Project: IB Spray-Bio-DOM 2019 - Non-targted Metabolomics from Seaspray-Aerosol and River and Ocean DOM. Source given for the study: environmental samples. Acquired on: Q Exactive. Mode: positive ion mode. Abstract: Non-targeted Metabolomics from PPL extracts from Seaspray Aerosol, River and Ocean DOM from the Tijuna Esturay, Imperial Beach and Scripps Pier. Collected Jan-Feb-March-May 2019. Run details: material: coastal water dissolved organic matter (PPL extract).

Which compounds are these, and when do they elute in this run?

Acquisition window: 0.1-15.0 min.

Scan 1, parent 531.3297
85.1015 185 C6H13+
89.0599 598 C4H9O2+
98.9844 85 H4O4P+
125.0001 999 C2H6O4P+
133.0861 173 C6H13O3+
169.0264 341 C4H10O5P+
213.0528 87 C6H14O6P+
257.0789 85 C8H18O7P+
363.1422 77 C12H28O10P+ (C12H24 lost)
531.3314 461 precursor
ID: Ion C24H52O10P+, likely [M+H]+ of C24H51O10P; structure open. Class: Organic phosphoric acids and derivatives. Eluted at 10.3 min.
Possible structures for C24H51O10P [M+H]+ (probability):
  CCCCCCCCCCCCOCCOCCOCCOCCOCCOCCOP(=O)(O)O (in silico), p=0.21
  not listed, p=0.79

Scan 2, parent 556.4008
81.0702 310 C6H9+
84.0447 718 C4H6NO+
95.0858 330 C7H11+
102.0552 336 C4H8NO2+
145.1016 508 C11H13+
157.1017 260 C12H13+
159.1173 999 C12H15+
173.1330 348 C13H17+
395.3317 311 C28H43O+ (C6H11NO4 lost)
437.3430 526 C30H45O2+ (C4H9NO3 lost)
ID: Ion formula C34H54NO5+; adduct and structure open. Eluted at 11.5 min.

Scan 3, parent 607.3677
75.0445 70 C3H7O2+
87.0079 149 C3H3O3+
105.0185 68 C3H5O4+
107.0857 46 C8H11+
139.0758 31 C8H11O2+
143.0342 160 C6H7O4+
161.0448 363 C6H9O5+
257.0250 176
259.0221 93
607.3688 999 precursor
ID: Ion C28H56NaO12+, likely [M+Na]+ of C28H56O12; structure open. Class: Fatty Acyls. Another ion of the same compound would help confirm this. Eluted at 8.4 min.

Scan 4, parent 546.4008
85.1015 211 C6H13+
89.0600 999
104.1072 357
121.0651 403 C8H9O+
133.0863 713
165.0915 288 C10H13O2+
177.1128 216
247.2064 246 C17H27O+
291.2326 365 C19H31O2+
529.3892 176
ID: Ion formula C29H56NO8+; adduct and structure open. Class: Benzene and substituted derivatives. Eluted at 10.7 min.

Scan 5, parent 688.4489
89.0600 218 C4H9O2+
90.0634 26
97.1014 80 C7H13+
107.0856 32
125.0965 99 C8H13O+
133.0862 128 C6H13O3+
215.1285 50 C11H19O4+
229.1441 999 C12H21O4+
230.1475 444
259.1549 26
ID: Ion C32H66NO14+, likely [M+NH4]+ of C32H62O14; structure open. Eluted at 8.1 min.

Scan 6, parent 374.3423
81.0702 19 C6H9+
91.0544 452 C7H7+
95.0858 26 C7H11+
155.1433 142 C10H19O+
184.2062 32 C12H26N+ (C13H18O lost)
186.2219 18 C12H28N+ (C13H16O lost)
189.1044 30
282.2798 307 C18H36NO+ (C7H8 lost)
338.3422 21
374.3405 999 precursor
ID: Ion C25H44NO+, likely [M]+ of C25H44NO; structure open. Eluted at 10.2 min.
Possible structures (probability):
  benzyl-hexadecanoyl-dimethylazanium, CCCCCCCCCCCCCCCC(=O)[N+](C)(C)Cc1ccccc1 as [M]+, p=0.22
  n-benzyloctadecanamide, CCCCCCCCCCCCCCCCCC(=O)NCc1ccccc1 as [M+H]+, p=0.07
  not listed, p=0.71

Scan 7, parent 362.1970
91.0530 378
131.0858 119 C10H11+
141.0702 134 C11H9+
155.0858 134 C12H11+
223.1488 210 C17H19+ (C3H9NO5 lost)
251.1437 999 C18H19O+ (C2H9NO4 lost)
268.1703 292 C18H22NO+ (C2H6O4 lost)
326.1765 177 C20H24NO3+ (2 H2O lost)
344.1871 469 C20H26NO4+ (H2O lost)
362.1999 172 precursor
ID: Ion formula C20H28NO5+; adduct and structure open. Eluted at 6.6 min.

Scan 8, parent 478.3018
97.1013 448 C7H13+
107.0857 211 C8H11+
125.0963 836 C8H13O+
135.0806 185 C9H11O+
189.1124 316 C9H17O4+
203.1280 564 C10H19O4+
227.1282 494 C12H19O4+
240.2690 862 C16H34N+
259.1545 999 C13H23O5+
443.2646 805 C23H39O8+ (H2O + NH3 lost)
ID: Ion formula C23H44NO9+; adduct and structure open. Eluted at 10.1 min.

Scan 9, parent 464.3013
106.0500 566 C3H8NO3+
107.0857 612 C8H11+
109.1014 999 C8H13+
121.1013 810 C9H13+
135.1170 958 C10H15+
151.1120 810 C10H15O+
159.1171 605 C12H15+
185.1327 519 C14H17+
428.2802 871 C26H38NO4+ (2 H2O lost)
446.2908 642 C26H40NO5+ (H2O lost)
ID: Ion formula C26H42NO6+; adduct and structure open. Eluted at 9.5 min.

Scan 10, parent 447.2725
98.0966 45
233.1516 20 C13H22NaO2+
303.1574 26 C16H24NaO4+ (C8H16O2 lost)
321.1681 101 C16H26NaO5+ (C8H14O lost)
341.2461 17 C21H34NaO2+ (C3H6O4 lost)
359.2565 18 C21H36NaO3+ (C3H4O3 lost)
429.2625 81 C24H38NaO5+ (H2O lost)
429.3212 20
432.0920 19
447.2731 999 precursor
ID: Ion C24H40NaO6+, likely [M+Na]+ of C24H40O6; structure open. Eluted at 10.2 min.

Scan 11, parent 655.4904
95.0858 39
98.0969 24
123.0808 38
135.1176 27
140.1075 181 C8H14NO+
141.0916 30
158.1181 731 C8H16NO2+
176.1287 358 C8H18NO3+
310.2388 151 C18H32NO3+
328.2493 999 C18H34NO4+
ID: Ion formula C36H67N2O8+; adduct and structure open. Eluted at 8.9 min.

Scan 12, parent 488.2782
86.0967 217 C5H12N+
93.0701 33
95.0858 27
104.1073 850 C5H14NO+
105.0703 24
125.0001 66 C2H6O4P+
184.0738 999 C5H15NO4P+
450.2866 25
470.2683 89 C24H41NO6P+ (H2O lost)
488.2773 201 precursor
ID: Lipid: LPC 16:4 (C24H42NO7P, [M+H]+). Double-bond position and branching are not determined. Eluted at 8.8 min.

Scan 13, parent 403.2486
95.0857 799 C7H11+
105.0702 258 C8H9+
107.0857 273 C8H11+
109.1016 305 C8H13+
133.1015 999 C10H13+
137.0963 278 C9H13O+
161.1329 465 C12H17+
169.0864 381 C9H13O3+
215.1276 264 C11H19O4+ (C13H16O lost)
403.2476 485 precursor
ID: Ion formula C24H35O5+; adduct and structure open. Eluted at 10.5 min.

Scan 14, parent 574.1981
89.0601 30
94.0654 38
95.0857 34
104.1070 25
121.0756 30
122.0967 732 C8H12N+
164.1076 48 C10H14NO+
182.1181 999 C10H16NO2+
185.1184 28
574.1976 215 precursor
ID: Precursor ion composition C21H36NO17+; no structure assigned. Eluted at 7.5 min.

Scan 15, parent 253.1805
107.0857 406 C8H11+ (C7H14O3 lost)
135.0807 453 C9H11O+ (C6H14O2 lost)
159.1173 314 C12H15+ (C3H10O3 lost)
175.1486 329 C13H19+ (C2H6O3 lost)
193.1590 338 C13H21O+ (C2H4O2 lost)
207.1382 378
217.1592 999 C15H21O+ (2 H2O lost)
235.1335 334
235.1696 614 C15H23O2+ (H2O lost)
253.1813 338 precursor
ID: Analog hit: 5-hydroxyculmorin | CC1(C)C(O)CCC2(C)C3C(O)CC2(C)C(O)C31 | [M+H-H2O]+ | delta +15.9949 | +O. Ion formula C15H25O3+. The link is tentative. Eluted at 9.0 min.

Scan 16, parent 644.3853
85.0286 109 C4H5O2+
91.0391 98 C3H7O3+
95.0857 116 C7H11+
104.1071 435
109.1012 98 C8H13+
132.1022 106
211.2060 252 C14H27O+
285.2428 999 C17H33O3+
303.2534 290 C17H35O4+
608.3823 86
ID: Ion formula C29H58NO14+; adduct and structure open. Class: Glycerolipids. Eluted at 9.6 min.

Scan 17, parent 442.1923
91.0544 50 C7H7+
101.0601 76 C5H9O2+
105.0700 32
117.0549 31
119.0858 38
159.1173 30
388.2050 161
407.1661 43
424.1815 999 C17H30NO11+ (H2O lost)
442.1917 241 precursor
ID: Formula C17H31NO12 ([M+H]+), rings plus double bonds: 3. No structure assigned. Eluted at 6.6 min.

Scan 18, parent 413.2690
81.0702 643 C6H9+
91.0544 611 C7H7+
93.0701 898 C7H9+
95.0857 581 C7H11+
105.0701 799 C8H9+
119.0858 980 C9H11+
131.0858 590 C10H11+
133.1014 804 C10H13+
159.1172 999 C12H15+
161.1328 846 C12H17+
ID: Ion C26H37O4+, likely [M+H]+ of C26H36O4; structure open. Eluted at 9.5 min.

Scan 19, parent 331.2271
79.0545 585 C6H7+
81.0702 505 C6H9+
91.0544 776 C7H7+
93.0701 617 C7H9+
95.0857 502 C7H11+
105.0700 999 C8H9+
119.0857 612 C9H11+
131.0857 469 C10H11+
133.1013 479 C10H13+ (C11H18O3 lost)
331.2275 804 precursor
ID: Ion formula C21H31O3+; adduct and structure open. Eluted at 9.7 min.

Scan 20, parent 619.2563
455.2252 110
483.2198 222 C32H27N4O+ (C4H8O5 lost)
501.2301 99 C32H29N4O2+ (C4H6O4 lost)
511.2142 179
515.2458 141 C33H31N4O2+ (C3H4O4 lost)
527.2092 122 C33H27N4O3+ (C3H8O3 lost)
543.2402 162 C34H31N4O3+ (C2H4O3 lost)
546.2271 200
587.2302 283 C35H31N4O5+ (CH4O lost)
619.2567 999 precursor
ID: Ion C36H35N4O6+, likely [M+H]+ of C36H34N4O6; structure open. Class: Tetrapyrroles and derivatives. Eluted at 11.4 min.

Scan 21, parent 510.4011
85.1015 228 C6H13+
87.0443 133 C4H7O2+
89.0600 596 C4H9O2+
103.0392 715 C4H7O3+
103.0756 214 C5H11O2+
117.0549 999 C5H9O3+
133.0862 239 C6H13O3+
147.1019 142 C7H15O3+
177.1127 100 C8H17O4+
311.1706 120 C13H27O8+ (C13H29N lost)
ID: Ion C26H56NO8+, likely [M+NH4]+ of C26H52O8; structure open. Class: Carboxylic acids and derivatives. Eluted at 11.2 min.
Possible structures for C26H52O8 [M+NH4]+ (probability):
  CCCCCCCCCCCCCOCCOCCOCCOCCOCCOCC(=O)OC, p=0.52
  not listed, p=0.48

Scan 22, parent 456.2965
95.0857 921 C7H11+
109.1014 713 C8H13+
133.1014 612 C10H13+
151.0757 436 C9H11O2+
169.0864 999 C9H13O3+
195.1020 593 C11H15O3+
213.1120 785 C11H17O4+
385.2385 467 C24H33O4+ (H9NO3 lost)
403.2492 777 C24H35O5+ (2 H2O + NH3 lost)
424.1805 686
ID: Ion C24H42NO7+, likely [M+NH4]+ of C24H38O7; structure open. Eluted at 8.7 min.

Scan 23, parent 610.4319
84.0448 124 C4H6NO+
95.0858 157 C7H11+
102.0552 999 C4H8NO2+
104.1072 156 C5H14NO+
127.1121 154 C8H15O+
176.1073 157 C11H14NO+
184.0737 237 C9H12O4+•
212.1286 267 C11H18NO3+
592.4216 191 C34H58NO7+ (H2O lost)
610.4349 361 precursor
ID: Best ion formula, uncertain: C34H60NO8+. Eluted at 10.1 min.

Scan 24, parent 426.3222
117.0549 59
143.1069 479
145.1012 57 C11H13+
159.1172 51 C12H15+
199.1483 54 C15H19+
213.1643 61 C16H21+
245.1543 56
337.2534 67 C24H33O+ (H11NO4 lost)
355.2639 999 C24H35O2+ (H9NO3 lost)
373.2745 268 C24H37O3+ (2 H2O + NH3 lost)
ID: [M+NH4]+ of C24H40O5. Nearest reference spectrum cholic acid, CC(CCC(=O)O)C1CCC2C3C(O)CC4CC(O)CCC4(C)C3CC(O)C12C; the fit is partial, so an isomer is as likely. Belongs to Steroids and steroid derivatives. Eluted at 8.8 min.

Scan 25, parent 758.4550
89.0600 240 C4H9O2+
97.1014 159 C7H13+
125.0964 267 C8H13O+
133.0863 154 C6H13O3+
189.1127 229 C9H17O4+
215.1284 999 C11H19O4+
227.1282 251 C12H19O4+
259.1547 201 C13H23O5+
441.2491 151
459.2591 199
ID: Ion C35H68NO16+, likely [M+NH4]+ of C35H64O16; structure open. Eluted at 8.4 min.

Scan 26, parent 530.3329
81.0701 508 C6H9+
95.0856 530 C7H11+
105.0701 528 C8H9+
119.0858 660 C9H11+
133.1014 632 C10H13+
147.1169 537 C11H15+
161.1329 857 C12H17+
175.1484 707 C13H19+
241.1956 990 C18H25+
259.2062 999 C18H27O+
ID: Ion formula C27H48NO9+; adduct and structure open. Eluted at 9.9 min.

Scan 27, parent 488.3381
95.0858 222 C7H11+
229.1229 405 C15H17O2+
237.1122 307 C13H17O4+
289.1805 335 C18H25O3+ (C11H21NO2 lost)
341.2492 225 C23H33O2+ (C6H13NO3 lost)
343.2278 999 C22H31O3+ (C7H15NO2 lost)
345.2438 572 C22H33O3+ (C7H13NO2 lost)
371.2224 679 C23H31O4+ (C6H15NO lost)
397.3095 275 C27H41O2+ (C2H5NO3 lost)
425.3052 377 C28H41O3+ (CH5NO2 lost)
ID: Ion formula C29H46NO5+; adduct and structure open. Eluted at 11.1 min.

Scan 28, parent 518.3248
86.0967 185 C5H12N+
89.0599 48
93.0701 23
104.1072 789 C5H14NO+
125.0000 85 C2H6O4P+
133.0862 46
184.0737 999 C5H15NO4P+
500.3133 60 C26H47NO6P+ (H2O lost)
500.3765 23
518.3226 137 precursor
ID: Level 3: LPC 18:3 | C26H48NO7P | [M+H]+. Eluted at 9.8 min.

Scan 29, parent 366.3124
97.0650 158 C6H9O+
112.1123 29
125.0963 55 C8H13O+
154.1230 999 C9H16NO+
182.1543 48 C11H20NO+ (C10H20N2O lost)
196.1699 103 C12H22NO+ (C9H18N2O lost)
225.1964 29
348.3017 35
349.2855 46 C21H37N2O2+ (NH3 lost)
366.3126 898 precursor
ID: Ion C21H40N3O2+, likely [M+H]+ of C21H39N3O2; structure open. Eluted at 7.6 min.

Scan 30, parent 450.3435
81.0702 445 C6H9+
85.1015 433 C6H13+
95.0858 754 C7H11+
103.0392 423 C4H7O3+
109.1015 498 C8H13+
145.0499 999 C6H9O4+
163.0606 428 C6H11O5+
239.2376 836 C16H31O+
341.2696 701 C20H37O4+ (C3H11NO3 lost)
401.2907 734 C22H41O6+ (CH7NO lost)
ID: Ion C23H48NO7+, likely [M+NH4]+ of C23H44O7; structure open. Eluted at 11.4 min.

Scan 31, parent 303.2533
81.0702 441 C6H9+
83.0858 174 C6H11+
85.1014 539 C6H13+
95.0857 830 C7H11+
97.1014 220 C7H13+
109.1014 454 C8H13+ (C9H22O4 lost)
111.1170 172 C8H15+ (C9H20O4 lost)
123.1170 221 C9H15+ (C8H20O4 lost)
211.2061 397 C14H27O+ (C3H8O3 lost)
285.2429 999 C17H33O3+ (H2O lost)
ID: C17H34O4, [M+H]+: MG 14:0 or an isomer (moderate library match). Compound class: monoacylglycerol. Eluted at 10.0 min.

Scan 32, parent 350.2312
81.0703 82 C6H9+
119.0856 81 C9H11+
121.1015 119 C9H13+
269.1903 101 C19H25O+ (CH7NO3 lost)
287.2020 111 C19H27O2+ (CH5NO2 lost)
315.1602 81
315.1969 144 C20H27O3+ (H2O + NH3 lost)
333.1744 107
333.2046 140
350.2331 999 precursor
ID: Ion C20H32NO4+, likely [M+NH4]+ of C20H28O4; structure open. Eluted at 9.0 min.

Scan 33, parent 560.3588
86.0967 43 C5H12N+
104.1072 999 C5H14NO+
132.1022 240 C6H14NO2+
144.0658 21
178.1077 46 C7H16NO4+
560.3596 625 precursor
ID: Level 4: C32H50NO7+. Eluted at 10.2 min.
